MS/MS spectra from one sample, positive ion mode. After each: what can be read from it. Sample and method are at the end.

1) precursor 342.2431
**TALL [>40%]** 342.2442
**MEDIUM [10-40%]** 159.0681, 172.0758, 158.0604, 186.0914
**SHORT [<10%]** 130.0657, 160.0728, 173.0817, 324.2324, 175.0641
Fragments: 186.0914 C12H12NO+, 172.0758 C11H10NO+, 158.0604 C10H8NO+, 130.0657 C9H8N+. Ion C22H32NO2+, likely [M+H]+ of C22H31NO2; structure open. Likely class: Quinolines and derivatives. Eluted at 17.1 min.

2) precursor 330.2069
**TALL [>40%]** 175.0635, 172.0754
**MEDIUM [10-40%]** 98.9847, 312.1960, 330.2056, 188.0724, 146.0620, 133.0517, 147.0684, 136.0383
Peaks explained: 312.1960 C20H26NO2+, 172.0754 C11H10NO+. The ion is C20H28NO3+. Eluted at 17.0 min.

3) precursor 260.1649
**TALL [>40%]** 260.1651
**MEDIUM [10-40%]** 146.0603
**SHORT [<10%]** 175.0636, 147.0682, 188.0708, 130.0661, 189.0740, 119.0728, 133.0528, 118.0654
Fragments: 188.0708 C11H10NO2+, 146.0603 C9H8NO+. 2-heptyl-3-hydroxy-4(1H)-Quinolone, C16H21NO2, [M+H]+, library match (level 2). SMILES CCCCCCCc1[nH]c2ccccc2c(=O)c1O. Compound class: Organoheterocyclic compounds / Quinolines and derivatives. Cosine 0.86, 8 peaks. Eluted at 17.0 min.

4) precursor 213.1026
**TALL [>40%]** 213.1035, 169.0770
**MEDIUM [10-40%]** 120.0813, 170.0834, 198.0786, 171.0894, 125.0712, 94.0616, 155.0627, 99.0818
Fragments: 169.0770 C11H9N2+, 120.0813 C8H10N+. Ion C13H13N2O+, likely [M+H]+ of C13H12N2O; structure open. Eluted at 16.8 min.
Structure candidates for C13H12N2O [M+H]+, most likely first: Harmine, COc1ccc2c(c1)[nH]c1c(C)nccc12 (0.34) | 6-Methoxyharman, COc1ccc2[nH]c3c(C)nccc3c2c1 (0.13) | not listed (0.53)

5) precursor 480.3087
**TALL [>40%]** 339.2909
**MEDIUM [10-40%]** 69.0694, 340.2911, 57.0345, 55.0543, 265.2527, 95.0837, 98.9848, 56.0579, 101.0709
Peaks explained: 339.2909 C21H39O3+, 69.0694 C5H9+, 57.0345 C3H5O+, 55.0543 C4H7+. Lipid: LPE 18:1 (C23H46NO7P, [M+H]+). Eluted at 17.0 min.

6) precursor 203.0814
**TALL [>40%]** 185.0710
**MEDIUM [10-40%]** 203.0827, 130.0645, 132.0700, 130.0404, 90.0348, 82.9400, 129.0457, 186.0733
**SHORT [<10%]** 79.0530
Peaks explained: 185.0710 C11H9N2O+, 130.0645 C9H8N+, 129.0457 C8H5N2+, 90.0348 C6H4N+. Ion C11H11N2O2+, likely [M+H]+ of C11H10N2O2; structure open. Eluted at 16.8 min.
Structure candidates for C11H10N2O2 [M+H]+, most likely first: Vasicinone, O=c1c2ccccc2nc2n1CCC2O (0.21) | 5-(2-aminophenyl)-1H-pyrrole-2-carboxylic acid, Nc1ccccc1-c1ccc(C(=O)O)[nH]1 (0.08) | not listed (0.71)

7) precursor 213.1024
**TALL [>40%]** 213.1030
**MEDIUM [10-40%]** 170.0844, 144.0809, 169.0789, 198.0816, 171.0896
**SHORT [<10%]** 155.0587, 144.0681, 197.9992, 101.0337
Neutral formula C13H12N2O ([M+H]+); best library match Harmine, SMILES COc1ccc2c(c1)[nH]c1c(C)nccc12. (Harmala alkaloids). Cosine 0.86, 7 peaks. Eluted at 17.1 min.

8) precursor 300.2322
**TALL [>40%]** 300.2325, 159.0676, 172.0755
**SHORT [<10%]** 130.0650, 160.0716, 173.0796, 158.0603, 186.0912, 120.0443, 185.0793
Fragment formulas: 186.0912 C12H12NO+, 172.0755 C11H10NO+, 158.0603 C10H8NO+, 130.0650 C9H8N+, 120.0443 C7H6NO+. The ion is C20H30NO+. Likely class: Quinolines and derivatives. Eluted at 16.8 min.

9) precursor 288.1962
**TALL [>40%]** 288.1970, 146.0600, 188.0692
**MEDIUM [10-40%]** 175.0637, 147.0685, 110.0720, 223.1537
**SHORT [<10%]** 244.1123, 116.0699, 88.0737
Fragment formulas: 146.0600 C9H8NO+, 116.0699 C5H10NO2+. The ion is C18H26NO2+. Likely class: Quinolines and derivatives. Eluted at 17.0 min.

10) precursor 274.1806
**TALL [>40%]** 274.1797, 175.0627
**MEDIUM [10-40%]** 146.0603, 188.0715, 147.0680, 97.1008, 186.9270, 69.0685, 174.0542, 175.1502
Fragments: 188.0715 C11H10NO2+, 146.0603 C9H8NO+, 97.1008 C7H13+. Ion C17H24NO2+, likely [M+H]+ of C17H23NO2; structure open. Eluted at 17.1 min.
Structure candidates for C17H23NO2 [M+H]+, most likely first: 3-hydroxy-2-octyl-1H-quinolin-4-one, CCCCCCCCc1nc2ccccc2c(O)c1O (in silico) (0.07) | 4-hydroxy-3-octyl-1H-quinolin-2-one, CCCCCCCCc1c(O)c2ccccc2[nH]c1=O (0.03) | not listed (0.90)

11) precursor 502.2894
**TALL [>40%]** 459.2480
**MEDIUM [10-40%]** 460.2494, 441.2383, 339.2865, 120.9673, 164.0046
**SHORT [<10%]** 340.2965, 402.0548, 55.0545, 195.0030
Assigned ions: 459.2480 C21H41NaO7P+, 441.2383 C21H39NaO6P+. Ion C23H46NNaO7P+, likely [M+Na]+ of C23H46NO7P; structure open. Likely class: Glycerophospholipids. Eluted at 17.0 min.

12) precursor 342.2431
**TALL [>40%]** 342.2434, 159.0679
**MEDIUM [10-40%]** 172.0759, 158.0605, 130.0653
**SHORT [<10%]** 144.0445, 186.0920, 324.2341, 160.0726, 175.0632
Main product ions: 186.0920 C12H12NO+, 172.0759 C11H10NO+, 158.0605 C10H8NO+, 144.0445 C9H6NO+, 130.0653 C9H8N+. Ion C22H32NO2+, likely [M+H]+ of C22H31NO2; structure open. Likely class: Quinolines and derivatives. Eluted at 17.1 min.

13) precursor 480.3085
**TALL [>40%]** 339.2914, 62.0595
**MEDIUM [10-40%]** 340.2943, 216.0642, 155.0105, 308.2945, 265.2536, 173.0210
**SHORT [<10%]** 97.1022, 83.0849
Main product ions: 308.2945 C20H38NO+, 216.0642 C5H15NO6P+, 155.0105 C3H8O5P+, 62.0595 C2H8NO+. Lipid: LPE 18:1 (C23H46NO7P, [M+H]+). Eluted at 17.1 min.

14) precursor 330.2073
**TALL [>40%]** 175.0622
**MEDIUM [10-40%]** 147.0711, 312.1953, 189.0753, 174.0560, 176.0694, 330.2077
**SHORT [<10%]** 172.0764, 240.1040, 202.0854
Assigned ions: 312.1953 C20H26NO2+, 174.0560 C10H8NO2+. The ion is C20H28NO3+. Likely class: Quinolines and derivatives. Eluted at 17.0 min.

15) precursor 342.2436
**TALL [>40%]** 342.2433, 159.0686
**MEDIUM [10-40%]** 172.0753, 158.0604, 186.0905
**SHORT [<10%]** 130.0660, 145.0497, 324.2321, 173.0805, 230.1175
Peaks explained: 172.0753 C11H10NO+, 158.0604 C10H8NO+, 130.0660 C9H8N+. Ion C22H32NO2+, likely [M+H]+ of C22H31NO2; structure open. Likely class: Quinolines and derivatives. Eluted at 17.1 min.

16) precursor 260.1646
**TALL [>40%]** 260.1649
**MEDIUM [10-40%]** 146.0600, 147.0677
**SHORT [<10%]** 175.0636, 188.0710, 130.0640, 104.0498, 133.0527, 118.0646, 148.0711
Fragments: 188.0710 C11H10NO2+, 146.0600 C9H8NO+. 2-heptyl-3-hydroxy-4(1H)-Quinolone, C16H21NO2, [M+H]+, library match (level 2). SMILES CCCCCCCc1[nH]c2ccccc2c(=O)c1O. Belongs to Organoheterocyclic compounds > Quinolines and derivatives. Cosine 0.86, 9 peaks. Eluted at 17.0 min.

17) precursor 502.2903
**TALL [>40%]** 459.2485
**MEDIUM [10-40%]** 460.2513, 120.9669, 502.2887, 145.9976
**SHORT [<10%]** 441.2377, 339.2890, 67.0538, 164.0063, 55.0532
Peaks explained: 459.2485 C21H41NaO7P+, 441.2377 C21H39NaO6P+, 339.2890 C21H39O3+, 145.9976 C2H6NNaO3P+, 67.0538 C5H7+. Ion C23H46NNaO7P+, likely [M+Na]+ of C23H46NO7P; structure open. Likely class: Glycerophospholipids. Eluted at 17.1 min.

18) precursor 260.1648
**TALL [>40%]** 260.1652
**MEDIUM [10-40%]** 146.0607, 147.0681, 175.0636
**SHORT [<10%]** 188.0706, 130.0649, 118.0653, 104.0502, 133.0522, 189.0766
Fragments: 188.0706 C11H10NO2+, 146.0607 C9H8NO+. [M+H]+, C16H21NO2, CCCCCCCc1[nH]c2ccccc2c(=O)c1O, 2-heptyl-3-hydroxy-4(1H)-Quinolone [level 2]. Belongs to Quinolines and derivatives. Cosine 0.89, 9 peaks. Eluted at 17.0 min.

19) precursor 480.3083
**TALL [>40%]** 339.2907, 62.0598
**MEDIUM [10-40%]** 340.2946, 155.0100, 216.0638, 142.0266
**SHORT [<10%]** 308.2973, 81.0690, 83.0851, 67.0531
Level 3: LPE 18:1 | C23H46NO7P | [M+H]+. Eluted at 17.0 min.

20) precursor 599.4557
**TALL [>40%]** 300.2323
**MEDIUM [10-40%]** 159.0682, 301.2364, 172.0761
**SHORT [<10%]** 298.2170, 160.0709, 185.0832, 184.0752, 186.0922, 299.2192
Main product ions: 300.2323 C20H30NO+, 298.2170 C20H28NO+, 172.0761 C11H10NO+. The ion is C40H59N2O2+. Likely class: Quinolines and derivatives. Eluted at 16.8 min.

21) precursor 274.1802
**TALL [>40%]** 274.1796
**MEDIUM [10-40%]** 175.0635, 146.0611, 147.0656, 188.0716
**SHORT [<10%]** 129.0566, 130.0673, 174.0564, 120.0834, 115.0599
Fragment formulas: 188.0716 C11H10NO2+, 146.0611 C9H8NO+. Ion C17H24NO2+, likely [M+H]+ of C17H23NO2; structure open. Eluted at 17.1 min.
Structure candidates for C17H23NO2 [M+H]+, most likely first: 4-hydroxy-3-octyl-1H-quinolin-2-one, CCCCCCCCc1c(O)c2ccccc2[nH]c1=O (0.11) | 3-hydroxy-2-octyl-1H-quinolin-4-one, CCCCCCCCc1nc2ccccc2c(O)c1O (in silico) (0.10) | 2-n-octyl-4-hydroxyquinoline N-oxide, CCCCCCCCc1cc(O)c2ccccc2[n+]1[O-] (0.03) | not listed (0.76)

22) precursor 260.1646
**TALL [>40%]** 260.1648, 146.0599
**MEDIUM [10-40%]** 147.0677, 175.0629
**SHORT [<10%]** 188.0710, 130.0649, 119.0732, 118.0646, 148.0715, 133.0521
Main product ions: 188.0710 C11H10NO2+, 146.0599 C9H8NO+, 130.0649 C9H8N+. Tentative: 2-heptyl-3-hydroxy-4(1H)-Quinolone (C16H21NO2, [M+H]+), c1cccc2c(=O)c(O)c(CCCCCCC)[nH]c12, or a close isomer. (Organoheterocyclic compounds / Quinolines and derivatives). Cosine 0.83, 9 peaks. Eluted at 16.8 min.

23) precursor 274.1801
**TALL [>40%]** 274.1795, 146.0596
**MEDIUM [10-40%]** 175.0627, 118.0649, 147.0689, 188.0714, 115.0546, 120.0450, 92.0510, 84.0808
Assigned ions: 188.0714 C11H10NO2+, 146.0596 C9H8NO+, 118.0649 C8H8N+. Ion C17H24NO2+, likely [M+H]+ of C17H23NO2; structure open. Eluted at 16.8 min.
Structure candidates for C17H23NO2 [M+H]+, most likely first: 3-hydroxy-2-octyl-1H-quinolin-4-one, CCCCCCCCc1nc2ccccc2c(O)c1O (in silico) (0.07) | 4-hydroxy-3-octyl-1H-quinolin-2-one, CCCCCCCCc1c(O)c2ccccc2[nH]c1=O (0.04) | not listed (0.89)

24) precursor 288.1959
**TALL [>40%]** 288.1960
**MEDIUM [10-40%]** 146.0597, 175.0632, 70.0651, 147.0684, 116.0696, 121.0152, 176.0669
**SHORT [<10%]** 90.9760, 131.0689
Main product ions: 146.0597 C9H8NO+, 70.0651 C4H8N+. The ion is C18H26NO2+. Likely class: Quinolines and derivatives. Eluted at 16.8 min.

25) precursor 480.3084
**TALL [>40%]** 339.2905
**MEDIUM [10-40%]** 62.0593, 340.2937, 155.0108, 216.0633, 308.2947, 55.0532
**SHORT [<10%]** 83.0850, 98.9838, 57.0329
Fragment formulas: 339.2905 C21H39O3+, 216.0633 C5H15NO6P+, 155.0108 C3H8O5P+, 62.0593 C2H8NO+. Fragments are those of a lysophosphatidylethanolamine. Mass fits LPE 18:1, C23H46NO7P, as [M+H]+. Eluted at 17.1 min.

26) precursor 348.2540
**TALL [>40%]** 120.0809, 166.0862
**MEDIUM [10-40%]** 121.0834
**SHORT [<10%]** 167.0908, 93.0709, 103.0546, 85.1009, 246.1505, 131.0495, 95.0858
Fragment formulas: 166.0862 C9H12NO2+, 131.0495 C9H7O+, 120.0809 C8H10N+, 103.0546 C8H7+, 95.0858 C7H11+, 85.1009 C6H13+. The ion is C21H34NO3+. Likely class: Carboxylic acids and derivatives. Eluted at 17.0 min.

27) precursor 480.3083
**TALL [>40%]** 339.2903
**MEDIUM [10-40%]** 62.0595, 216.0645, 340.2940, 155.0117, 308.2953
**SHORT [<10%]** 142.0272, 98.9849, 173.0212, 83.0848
Main product ions: 339.2903 C21H39O3+, 308.2953 C20H38NO+, 173.0212 C3H10O6P+, 142.0272 C2H9NO4P+, 98.9849 H4O4P+, 62.0595 C2H8NO+. [M+H]+ of LPE 18:1, C23H46NO7P (rule-based lipid annotation). Double-bond position and branching are not determined. Eluted at 17.1 min.

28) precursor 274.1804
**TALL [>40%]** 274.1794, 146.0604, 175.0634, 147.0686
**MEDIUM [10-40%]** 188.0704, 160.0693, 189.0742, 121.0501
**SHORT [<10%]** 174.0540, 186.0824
Main product ions: 188.0704 C11H10NO2+, 146.0604 C9H8NO+. Ion C17H24NO2+, likely [M+H]+ of C17H23NO2; structure open. Eluted at 16.8 min.
Structure candidates for C17H23NO2 [M+H]+, most likely first: 4-hydroxy-3-octyl-1H-quinolin-2-one, CCCCCCCCc1c(O)c2ccccc2[nH]c1=O (0.09) | 3-hydroxy-2-octyl-1H-quinolin-4-one, CCCCCCCCc1nc2ccccc2c(O)c1O (in silico) (0.07) | not listed (0.84)

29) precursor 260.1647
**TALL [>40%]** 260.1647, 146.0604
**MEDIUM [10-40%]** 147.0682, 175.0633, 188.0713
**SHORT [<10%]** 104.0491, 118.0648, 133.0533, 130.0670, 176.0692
Peaks explained: 188.0713 C11H10NO2+, 146.0604 C9H8NO+, 118.0648 C8H8N+, 104.0491 C7H6N+. C16H21NO2, [M+H]+: 2-heptyl-3-hydroxy-4(1H)-Quinolone or an isomer (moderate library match). CCCCCCCc1[nH]c2ccccc2c(=O)c1O. (Quinolines and derivatives). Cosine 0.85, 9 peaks. Eluted at 16.8 min.

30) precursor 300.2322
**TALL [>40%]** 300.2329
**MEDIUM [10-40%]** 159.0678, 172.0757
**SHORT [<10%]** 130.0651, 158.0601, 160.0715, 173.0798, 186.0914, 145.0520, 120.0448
Peaks explained: 186.0914 C12H12NO+, 172.0757 C11H10NO+, 158.0601 C10H8NO+, 130.0651 C9H8N+, 120.0448 C7H6NO+. The ion is C20H30NO+. Likely class: Quinolines and derivatives. Eluted at 16.8 min.

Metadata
Organism or sample type: Pseudomonas aeruginosa
Instrument: timsTOF Pro
Study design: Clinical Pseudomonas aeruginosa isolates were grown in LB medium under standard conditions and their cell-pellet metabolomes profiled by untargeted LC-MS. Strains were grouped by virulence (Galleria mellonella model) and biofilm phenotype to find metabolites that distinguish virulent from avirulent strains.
Medium: LB medium
Extract: methanol
Method: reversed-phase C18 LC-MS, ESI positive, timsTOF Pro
Time: grown to OD600 about 2
Material: bacterial cell pellet
Strain: isolate F2030
Project: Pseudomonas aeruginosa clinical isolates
